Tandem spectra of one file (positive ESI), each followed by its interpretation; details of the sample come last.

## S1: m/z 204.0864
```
"86.0602","100" [C4H8NO+]
"114.0550","92" [C5H8NO2+ (loss of C3H6O3)]
"162.0762","39" [C6H12NO4+ (loss of C2H2O)]
"84.9599","11"
"186.0762","9" [C8H12NO4+ (loss of H2O)]
"158.1543","4"
"120.0808","4"
"86.0967","4"
"98.0601","3"
```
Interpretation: Ion formula C8H14NO5+; adduct and structure open. Retention 0.8 min.

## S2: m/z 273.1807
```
"160.0970","100" [C7H14NO3+]
"140.1434","58" [C9H18N+]
"273.1808","41" [precursor]
"86.0965","16" [C5H12N+]
"88.0395","10" [C3H6NO2+]
"114.0915","9" [C6H12NO+]
"84.0811","5" [C5H10N+]
```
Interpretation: Ion formula probably C13H25N2O4+. Class: Carboxylic acids and derivatives. Retention 0.8 min.

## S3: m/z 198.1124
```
"81.0701","100" [C6H9+]
"109.0649","93" [C7H9O+ (loss of C3H7NO2)]
"121.0649","83" [C8H9O+ (loss of C2H7NO2)]
"107.0492","69" [C7H7O+ (loss of C3H9NO2)]
"91.0543","67" [C7H7+]
"79.0545","62" [C6H7+]
"174.9852","56"
"99.0442","56" [C5H7O2+ (loss of C5H9NO)]
"93.0700","53" [C7H9+]
"135.0805","52" [C9H11O+ (loss of CH5NO2)]
"119.0494","50" [C8H7O+ (loss of C2H9NO2)]
"117.0700","44" [C9H9+ (loss of CH7NO3)]
"145.0648","38" [C10H9O+ (loss of 2 H2O + NH3)]
"95.0857","38" [C7H11+]
```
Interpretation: Ion formula probably C10H16NO3+. Retention 0.8 min.

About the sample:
Organism or sample type: Amycolatopsis
Instrument: Q-Exactive
Preparation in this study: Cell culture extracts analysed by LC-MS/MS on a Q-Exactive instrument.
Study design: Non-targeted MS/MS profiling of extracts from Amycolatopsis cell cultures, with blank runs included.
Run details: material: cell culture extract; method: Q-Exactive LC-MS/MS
Dataset: Amycolatopsis Extracts
